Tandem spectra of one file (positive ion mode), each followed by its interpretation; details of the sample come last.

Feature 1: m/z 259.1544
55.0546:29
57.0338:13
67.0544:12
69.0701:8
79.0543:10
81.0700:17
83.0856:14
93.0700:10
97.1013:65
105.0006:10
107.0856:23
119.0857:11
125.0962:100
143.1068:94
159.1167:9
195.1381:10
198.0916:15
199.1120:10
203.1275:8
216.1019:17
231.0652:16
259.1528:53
Composition C13H23O5+; not identified further. Eluted at 234 s.
Peak formulas, by exact mass: 259.1528 = C13H23O5+ (precursor); 203.1275 = C10H19O4+; 195.1381 = C12H19O2+; 159.1167 = C12H15+; 143.1068 = C8H15O2+; 125.0962 = C8H13O+; 119.0857 = C9H11+; 107.0856 = C8H11+; 97.1013 = C7H13+; 93.0700 = C7H9+; 83.0856 = C6H11+; 81.0700 = C6H9+; 79.0543 = C6H7+; 69.0701 = C5H9+; 67.0544 = C5H7+; 57.0338 = C3H5O+; 55.0546 = C4H7+

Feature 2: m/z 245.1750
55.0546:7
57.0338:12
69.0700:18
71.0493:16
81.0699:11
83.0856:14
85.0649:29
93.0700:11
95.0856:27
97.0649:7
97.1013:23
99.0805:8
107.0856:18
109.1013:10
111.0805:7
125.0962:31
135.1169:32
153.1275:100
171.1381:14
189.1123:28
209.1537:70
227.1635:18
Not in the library, but it fragments like 2-[(2R,5S)-5-[(2S)-2-hydroxybutyl]oxolan-2-yl]propanoic acid (CCC(O)CC1CCC(C(C)C(=O)O)O1) offset by +28.0313 = +C2H4. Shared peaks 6, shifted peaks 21. So [M+H]+ of C13H24O4. The formula is firmer than the structure. Eluted at 240 s.
Peak formulas, by exact mass: 227.1635 = C13H23O3+; 209.1537 = C13H21O2+; 171.1381 = C10H19O2+; 153.1275 = C10H17O+; 135.1169 = C10H15+; 125.0962 = C8H13O+; 111.0805 = C7H11O+; 109.1013 = C8H13+; 107.0856 = C8H11+; 99.0805 = C6H11O+; 97.1013 = C7H13+; 97.0649 = C6H9O+; 95.0856 = C7H11+; 93.0700 = C7H9+; 85.0649 = C5H9O+; 83.0856 = C6H11+; 81.0699 = C6H9+; 71.0493 = C4H7O+; 69.0700 = C5H9+; 57.0338 = C3H5O+; 55.0546 = C4H7+

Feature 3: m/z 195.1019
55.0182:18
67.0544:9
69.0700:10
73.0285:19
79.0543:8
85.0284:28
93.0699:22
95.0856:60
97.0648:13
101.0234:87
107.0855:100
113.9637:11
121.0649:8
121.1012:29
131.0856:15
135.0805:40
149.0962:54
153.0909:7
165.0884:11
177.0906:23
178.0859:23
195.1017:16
Composition C11H15O3+; not identified further. Eluted at 200 s.
Peak formulas, by exact mass: 195.1017 = C11H15O3+ (precursor); 177.0906 = C11H13O2+; 153.0909 = C9H13O2+; 149.0962 = C10H13O+; 135.0805 = C9H11O+; 131.0856 = C10H11+; 121.0649 = C8H9O+; 107.0855 = C8H11+; 101.0234 = C4H5O3+; 97.0648 = C6H9O+; 95.0856 = C7H11+; 93.0699 = C7H9+; 85.0284 = C4H5O2+; 79.0543 = C6H7+; 73.0285 = C3H5O2+; 69.0700 = C5H9+; 67.0544 = C5H7+; 55.0182 = C3H3O+

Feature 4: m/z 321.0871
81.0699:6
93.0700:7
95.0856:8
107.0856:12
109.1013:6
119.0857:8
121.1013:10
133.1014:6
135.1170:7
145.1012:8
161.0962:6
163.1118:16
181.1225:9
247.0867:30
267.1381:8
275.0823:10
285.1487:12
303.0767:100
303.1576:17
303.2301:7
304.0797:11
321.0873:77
C18H13N2O4+; most likely C18H12N2O4 as [M+H]+. No structure assigned. Eluted at 273 s.
Peak formulas, by exact mass: 321.0873 = C18H13N2O4+ (precursor); 303.0767 = C18H11N2O3+; 275.0823 = C17H11N2O2+; 247.0867 = C16H11N2O+

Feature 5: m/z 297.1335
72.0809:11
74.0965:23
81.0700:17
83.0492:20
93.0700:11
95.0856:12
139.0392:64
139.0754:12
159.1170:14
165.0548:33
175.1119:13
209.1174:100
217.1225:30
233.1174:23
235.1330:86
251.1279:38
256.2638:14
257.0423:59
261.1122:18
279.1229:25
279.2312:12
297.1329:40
C15H21O6+; most likely C15H20O6 as [M+H]+. No structure assigned. Eluted at 221 s.
Peak formulas, by exact mass: 297.1329 = C15H21O6+ (precursor); 279.1229 = C15H19O5+; 261.1122 = C15H17O4+; 251.1279 = C14H19O4+; 235.1330 = C14H19O3+; 233.1174 = C14H17O3+; 217.1225 = C14H17O2+; 209.1174 = C12H17O3+; 175.1119 = C12H15O+; 165.0548 = C9H9O3+; 159.1170 = C12H15+; 139.0754 = C8H11O2+; 139.0392 = C7H7O3+; 95.0856 = C7H11+; 93.0700 = C7H9+; 83.0492 = C5H7O+; 81.0700 = C6H9+

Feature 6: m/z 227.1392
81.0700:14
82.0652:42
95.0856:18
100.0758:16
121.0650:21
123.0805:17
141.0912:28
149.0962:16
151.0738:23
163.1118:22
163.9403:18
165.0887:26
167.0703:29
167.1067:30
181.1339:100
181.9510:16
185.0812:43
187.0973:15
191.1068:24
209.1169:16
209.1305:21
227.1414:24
Composition C11H19N2O3+; not identified further. Eluted at 157 s.
Peak formulas, by exact mass: 227.1414 = C11H19N2O3+ (precursor); 181.1339 = C10H17N2O+; 167.1067 = C10H15O2+; 167.0703 = C9H11O3+; 149.0962 = C10H13O+; 141.0912 = C8H13O2+; 123.0805 = C8H11O+; 121.0650 = C8H9O+; 100.0758 = C5H10NO+; 95.0856 = C7H11+; 82.0652 = C5H8N+; 81.0700 = C6H9+

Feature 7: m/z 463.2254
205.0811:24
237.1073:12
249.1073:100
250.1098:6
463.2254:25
No annotation. Eluted at 172 s.

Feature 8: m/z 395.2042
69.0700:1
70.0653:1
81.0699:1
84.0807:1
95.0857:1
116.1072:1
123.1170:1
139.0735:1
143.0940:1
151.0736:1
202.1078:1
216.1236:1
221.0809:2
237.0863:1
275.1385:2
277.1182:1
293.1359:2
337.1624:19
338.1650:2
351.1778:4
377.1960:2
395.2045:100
C19H32NaO7+; most likely C19H32O7 as [M+Na]+. No structure assigned. Eluted at 205 s.
Peak formulas, by exact mass: 395.2045 = C19H32NaO7+ (precursor); 351.1778 = C17H28NaO6+; 337.1624 = C16H26NaO6+; 293.1359 = C14H22NaO5+; 151.0736 = C7H12NaO2+; 123.1170 = C9H15+; 81.0699 = C6H9+

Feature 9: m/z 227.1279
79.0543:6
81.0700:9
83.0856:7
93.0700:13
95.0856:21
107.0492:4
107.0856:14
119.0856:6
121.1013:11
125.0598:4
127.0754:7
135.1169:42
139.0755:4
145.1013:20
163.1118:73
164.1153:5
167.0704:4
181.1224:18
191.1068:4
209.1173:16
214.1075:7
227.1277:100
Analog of Dodecanedioic acid (O=C(O)CCCCCCCCCCC(=O)O); mass difference -4.0313, -H4. 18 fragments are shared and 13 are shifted. Ion C12H19O4+, neutral C12H18O4. The formula is firmer than the structure. Eluted at 245 s.
Peak formulas, by exact mass: 227.1277 = C12H19O4+ (precursor); 209.1173 = C12H17O3+; 191.1068 = C12H15O2+; 181.1224 = C11H17O2+; 163.1118 = C11H15O+; 145.1013 = C11H13+; 135.1169 = C10H15+; 125.0598 = C7H9O2+; 119.0856 = C9H11+; 107.0856 = C8H11+; 107.0492 = C7H7O+; 95.0856 = C7H11+; 93.0700 = C7H9+; 83.0856 = C6H11+; 81.0700 = C6H9+; 79.0543 = C6H7+

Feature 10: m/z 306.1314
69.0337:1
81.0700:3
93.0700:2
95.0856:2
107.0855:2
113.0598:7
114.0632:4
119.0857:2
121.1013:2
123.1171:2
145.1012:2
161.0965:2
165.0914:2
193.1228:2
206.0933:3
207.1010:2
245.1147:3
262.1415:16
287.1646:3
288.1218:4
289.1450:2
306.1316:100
C14H21NNaO5+; most likely C14H21NO5 as [M+Na]+. No structure assigned. Eluted at 206 s.
Peak formulas, by exact mass: 306.1316 = C14H21NNaO5+ (precursor); 288.1218 = C14H19NNaO4+; 262.1415 = C13H21NNaO3+; 245.1147 = C13H18NaO3+; 207.1010 = C12H15O3+; 193.1228 = C12H17O2+; 165.0914 = C10H13O2+; 161.0965 = C11H13O+; 145.1012 = C11H13+; 123.1171 = C9H15+; 119.0857 = C9H11+; 113.0598 = C6H9O2+; 107.0855 = C8H11+; 95.0856 = C7H11+; 93.0700 = C7H9+; 81.0700 = C6H9+; 69.0337 = C4H5O+

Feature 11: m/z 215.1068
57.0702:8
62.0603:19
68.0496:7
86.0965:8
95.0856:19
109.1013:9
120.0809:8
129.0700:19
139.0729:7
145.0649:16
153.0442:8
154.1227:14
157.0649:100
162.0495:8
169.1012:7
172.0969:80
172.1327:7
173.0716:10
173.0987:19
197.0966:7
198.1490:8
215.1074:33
Composition C14H15O2+; not identified further. Another ion of the same compound would help confirm this. Eluted at 167 s.
Peak formulas, by exact mass: 215.1074 = C14H15O2+ (precursor); 197.0966 = C14H13O+; 169.1012 = C13H13+; 157.0649 = C11H9O+; 145.0649 = C10H9O+; 129.0700 = C10H9+; 95.0856 = C7H11+; 57.0702 = C4H9+

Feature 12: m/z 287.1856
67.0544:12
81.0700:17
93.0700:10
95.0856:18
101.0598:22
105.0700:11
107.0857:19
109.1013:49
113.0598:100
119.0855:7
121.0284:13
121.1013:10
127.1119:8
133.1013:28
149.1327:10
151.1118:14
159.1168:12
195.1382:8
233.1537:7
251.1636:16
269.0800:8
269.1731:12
Best ion formula, uncertain: C15H27O5+. Eluted at 275 s.
Peak formulas, by exact mass: 251.1636 = C15H23O3+; 233.1537 = C15H21O2+; 195.1382 = C12H19O2+; 159.1168 = C12H15+; 151.1118 = C10H15O+; 149.1327 = C11H17+; 133.1013 = C10H13+; 127.1119 = C8H15O+; 121.0284 = C7H5O2+; 119.0855 = C9H11+; 113.0598 = C6H9O2+; 109.1013 = C8H13+; 107.0857 = C8H11+; 105.0700 = C8H9+; 101.0598 = C5H9O2+; 95.0856 = C7H11+; 93.0700 = C7H9+; 81.0700 = C6H9+; 67.0544 = C5H7+

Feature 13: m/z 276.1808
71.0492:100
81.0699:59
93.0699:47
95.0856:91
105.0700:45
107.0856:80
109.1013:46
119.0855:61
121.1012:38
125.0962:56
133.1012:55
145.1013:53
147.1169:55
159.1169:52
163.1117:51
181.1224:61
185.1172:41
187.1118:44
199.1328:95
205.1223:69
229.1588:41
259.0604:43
C13H26NO5+; most likely C13H22O5 as [M+NH4]+. No structure assigned. Eluted at 248 s.
Peak formulas, by exact mass: 205.1223 = C13H17O2+; 199.1328 = C11H19O3+; 187.1118 = C13H15O+; 185.1172 = C10H17O3+; 181.1224 = C11H17O2+; 163.1117 = C11H15O+; 159.1169 = C12H15+; 147.1169 = C11H15+; 145.1013 = C11H13+; 133.1012 = C10H13+; 125.0962 = C8H13O+; 119.0855 = C9H11+; 109.1013 = C8H13+; 107.0856 = C8H11+; 105.0700 = C8H9+; 95.0856 = C7H11+; 93.0699 = C7H9+; 81.0699 = C6H9+; 71.0492 = C4H7O+

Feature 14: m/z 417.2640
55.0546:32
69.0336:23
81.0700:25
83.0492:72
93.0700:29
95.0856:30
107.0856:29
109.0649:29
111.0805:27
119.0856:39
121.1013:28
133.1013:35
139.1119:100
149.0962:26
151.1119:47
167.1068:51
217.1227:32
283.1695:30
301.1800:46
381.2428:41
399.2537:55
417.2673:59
Not annotated. Eluted at 241 s.

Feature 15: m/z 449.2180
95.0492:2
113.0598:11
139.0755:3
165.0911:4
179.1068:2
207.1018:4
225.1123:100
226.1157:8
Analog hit: Methyl 2,2'-di-O-methyldivaricatate | CCCc1cc(OC(=O)c2c(CCC)cc(OC)cc2OC)cc(OC)c1C(=O)OC | [M+H]+ | delta +18.0106 | +H2O. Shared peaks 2, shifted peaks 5. Ion formula C24H33O8+. The scaffold is a hypothesis. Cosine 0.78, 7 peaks. Eluted at 221 s.
Peak formulas, by exact mass: 225.1123 = C12H17O4+; 207.1018 = C12H15O3+; 179.1068 = C11H15O2+; 165.0911 = C10H13O2+; 139.0755 = C8H11O2+

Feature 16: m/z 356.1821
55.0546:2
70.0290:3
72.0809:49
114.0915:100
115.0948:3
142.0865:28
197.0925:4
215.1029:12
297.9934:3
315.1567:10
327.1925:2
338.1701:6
Composition C16H26N3O6+; not identified further. Eluted at 162 s.
Peak formulas, by exact mass: 338.1701 = C16H24N3O5+; 215.1029 = C9H15N2O4+; 142.0865 = C7H12NO2+; 114.0915 = C6H12NO+; 72.0809 = C4H10N+

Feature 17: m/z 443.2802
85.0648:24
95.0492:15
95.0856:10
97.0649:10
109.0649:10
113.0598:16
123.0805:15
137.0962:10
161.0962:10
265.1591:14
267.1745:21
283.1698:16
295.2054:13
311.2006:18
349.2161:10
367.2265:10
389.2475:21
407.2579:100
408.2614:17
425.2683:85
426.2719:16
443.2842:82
Not annotated. Eluted at 267 s.

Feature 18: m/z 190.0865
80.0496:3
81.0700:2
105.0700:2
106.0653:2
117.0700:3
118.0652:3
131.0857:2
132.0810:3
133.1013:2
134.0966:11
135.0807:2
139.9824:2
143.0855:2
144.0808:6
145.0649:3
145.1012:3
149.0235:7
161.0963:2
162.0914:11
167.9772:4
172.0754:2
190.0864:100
Composition C11H12NO2+; not identified further. Eluted at 241 s.
Peak formulas, by exact mass: 190.0864 = C11H12NO2+ (precursor); 172.0754 = C11H10NO+; 162.0914 = C10H12NO+; 145.0649 = C10H9O+; 144.0808 = C10H10N+; 135.0807 = C9H11O+; 134.0966 = C9H12N+; 132.0810 = C9H10N+; 131.0857 = C10H11+; 118.0652 = C8H8N+; 117.0700 = C9H9+; 106.0653 = C7H8N+; 105.0700 = C8H9+; 81.0700 = C6H9+; 80.0496 = C5H6N+

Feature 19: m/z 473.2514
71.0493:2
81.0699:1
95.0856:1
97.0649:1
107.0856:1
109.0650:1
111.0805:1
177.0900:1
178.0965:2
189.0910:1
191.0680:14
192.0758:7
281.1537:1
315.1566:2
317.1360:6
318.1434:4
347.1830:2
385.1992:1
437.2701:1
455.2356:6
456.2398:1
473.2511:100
C25H38NaO7+; most likely C25H38O7 as [M+Na]+. No structure assigned. Eluted at 252 s.
Peak formulas, by exact mass: 473.2511 = C25H38NaO7+ (precursor); 385.1992 = C21H30NaO5+; 347.1830 = C18H28NaO5+; 318.1434 = C16H23NaO5+•; 317.1360 = C16H22NaO5+; 315.1566 = C17H24NaO4+; 191.0680 = C9H12NaO3+; 189.0910 = C12H13O2+; 111.0805 = C7H11O+; 109.0650 = C7H9O+; 107.0856 = C8H11+; 97.0649 = C6H9O+; 95.0856 = C7H11+; 81.0699 = C6H9+; 71.0493 = C4H7O+

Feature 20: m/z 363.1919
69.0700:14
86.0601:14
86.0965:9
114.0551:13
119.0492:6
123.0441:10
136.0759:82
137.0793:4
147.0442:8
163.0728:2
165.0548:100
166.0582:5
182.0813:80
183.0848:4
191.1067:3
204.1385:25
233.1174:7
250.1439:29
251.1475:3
C19H27N2O5+; most likely C19H26N2O5 as [M+H]+. No structure assigned. Class: Carboxylic acids and derivatives. Eluted at 271 s.
Peak formulas, by exact mass: 250.1439 = C14H20NO3+; 233.1174 = C14H17O3+; 204.1385 = C13H18NO+; 182.0813 = C9H12NO3+; 165.0548 = C9H9O3+; 147.0442 = C9H7O2+; 136.0759 = C8H10NO+; 123.0441 = C7H7O2+; 119.0492 = C8H7O+; 114.0551 = C5H8NO2+; 86.0965 = C5H12N+; 86.0601 = C4H8NO+; 69.0700 = C5H9+
Possible structures for C19H26N2O5 [M+H]+ (probability): CC(=O)NC(C)C(=O)NC(Cc1ccc(OCC=C(C)C)cc1)C(=O)O (in silico), p=21%; not listed, p=79%

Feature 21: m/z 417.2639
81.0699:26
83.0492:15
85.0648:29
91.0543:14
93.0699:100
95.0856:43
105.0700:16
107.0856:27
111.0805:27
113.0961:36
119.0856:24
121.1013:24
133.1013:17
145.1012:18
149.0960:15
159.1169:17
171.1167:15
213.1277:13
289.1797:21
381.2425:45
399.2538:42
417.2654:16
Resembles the [M+H-H2O]+ spectrum of Gitoxigenin (CC12CCC(O)CC1CCC1C2CCC2(C)C(C3=CC(=O)OC3)C(O)CC12O, m/z 373.2373); the precursor differs by +C2H4O. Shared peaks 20, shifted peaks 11. That gives C25H37O5+. The formula is firmer than the structure. Eluted at 258 s.
Peak formulas, by exact mass: 417.2654 = C25H37O5+ (precursor); 399.2538 = C25H35O4+; 381.2425 = C25H33O3+; 213.1277 = C15H17O+; 171.1167 = C13H15+; 159.1169 = C12H15+; 149.0960 = C10H13O+; 145.1012 = C11H13+; 133.1013 = C10H13+; 119.0856 = C9H11+; 111.0805 = C7H11O+; 107.0856 = C8H11+; 105.0700 = C8H9+; 95.0856 = C7H11+; 93.0699 = C7H9+; 91.0543 = C7H7+; 81.0699 = C6H9+

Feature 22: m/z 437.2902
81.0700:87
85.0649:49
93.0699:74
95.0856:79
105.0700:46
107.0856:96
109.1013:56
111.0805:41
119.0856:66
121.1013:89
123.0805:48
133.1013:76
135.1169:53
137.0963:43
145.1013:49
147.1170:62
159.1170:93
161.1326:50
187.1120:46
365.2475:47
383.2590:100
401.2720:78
Best ion formula, uncertain: C25H41O6+. Eluted at 268 s.
Peak formulas, by exact mass: 383.2590 = C25H35O3+; 365.2475 = C25H33O2+; 187.1120 = C13H15O+; 161.1326 = C12H17+; 159.1170 = C12H15+; 147.1170 = C11H15+; 145.1013 = C11H13+; 137.0963 = C9H13O+; 135.1169 = C10H15+; 133.1013 = C10H13+; 123.0805 = C8H11O+; 119.0856 = C9H11+; 111.0805 = C7H11O+; 109.1013 = C8H13+; 107.0856 = C8H11+; 105.0700 = C8H9+; 95.0856 = C7H11+; 93.0699 = C7H9+; 85.0649 = C5H9O+; 81.0700 = C6H9+

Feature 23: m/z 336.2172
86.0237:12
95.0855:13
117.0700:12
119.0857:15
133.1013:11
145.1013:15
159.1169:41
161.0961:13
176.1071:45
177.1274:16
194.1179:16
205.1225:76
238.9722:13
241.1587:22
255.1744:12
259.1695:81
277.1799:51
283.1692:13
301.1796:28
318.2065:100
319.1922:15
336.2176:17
Composition C19H30NO4+; not identified further. Eluted at 242 s.
Peak formulas, by exact mass: 336.2176 = C19H30NO4+ (precursor); 318.2065 = C19H28NO3+; 301.1796 = C19H25O3+; 283.1692 = C19H23O2+; 277.1799 = C17H25O3+; 259.1695 = C17H23O2+; 255.1744 = C18H23O+; 241.1587 = C17H21O+; 205.1225 = C13H17O2+; 194.1179 = C11H16NO2+; 177.1274 = C12H17O+; 176.1071 = C11H14NO+; 161.0961 = C11H13O+; 159.1169 = C12H15+; 145.1013 = C11H13+; 133.1013 = C10H13+; 119.0857 = C9H11+; 117.0700 = C9H9+; 95.0855 = C7H11+; 86.0237 = C3H4NO2+

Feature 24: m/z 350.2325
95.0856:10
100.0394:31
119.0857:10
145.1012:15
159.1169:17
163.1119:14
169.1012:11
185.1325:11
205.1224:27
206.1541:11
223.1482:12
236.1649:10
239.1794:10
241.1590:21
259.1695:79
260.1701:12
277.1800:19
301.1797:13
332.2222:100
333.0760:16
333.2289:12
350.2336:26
Composition C20H32NO4+; not identified further. Eluted at 253 s.
Peak formulas, by exact mass: 350.2336 = C20H32NO4+ (precursor); 333.2289 = C20H31NO3+•; 332.2222 = C20H30NO3+; 301.1797 = C19H25O3+; 277.1800 = C17H25O3+; 259.1695 = C17H23O2+; 241.1590 = C17H21O+; 239.1794 = C18H23+; 236.1649 = C14H22NO2+; 223.1482 = C17H19+; 206.1541 = C13H20NO+; 205.1224 = C13H17O2+; 185.1325 = C14H17+; 169.1012 = C13H13+; 163.1119 = C11H15O+; 159.1169 = C12H15+; 145.1012 = C11H13+; 119.0857 = C9H11+; 100.0394 = C4H6NO2+; 95.0856 = C7H11+

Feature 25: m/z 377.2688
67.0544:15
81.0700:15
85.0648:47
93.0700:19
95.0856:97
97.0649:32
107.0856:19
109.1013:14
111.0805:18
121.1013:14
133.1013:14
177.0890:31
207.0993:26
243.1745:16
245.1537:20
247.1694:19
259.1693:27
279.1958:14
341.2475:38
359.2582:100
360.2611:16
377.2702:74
Composition C23H37O4+; not identified further. Eluted at 274 s.
Peak formulas, by exact mass: 377.2702 = C23H37O4+ (precursor); 359.2582 = C23H35O3+; 341.2475 = C23H33O2+; 279.1958 = C17H27O3+; 259.1693 = C17H23O2+; 247.1694 = C16H23O2+; 245.1537 = C16H21O2+; 243.1745 = C17H23O+; 133.1013 = C10H13+; 111.0805 = C7H11O+; 109.1013 = C8H13+; 107.0856 = C8H11+; 97.0649 = C6H9O+; 95.0856 = C7H11+; 93.0700 = C7H9+; 85.0648 = C5H9O+; 81.0700 = C6H9+; 67.0544 = C5H7+

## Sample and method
Organism: Alternaria
Mass spectrometer: Q Exactive
Method: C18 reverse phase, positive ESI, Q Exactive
Time: 3 weeks
Material: fungal culture extract
Extract: ethyl acetate
Data set: Chemical and Genetic Fungal Diversity
Repository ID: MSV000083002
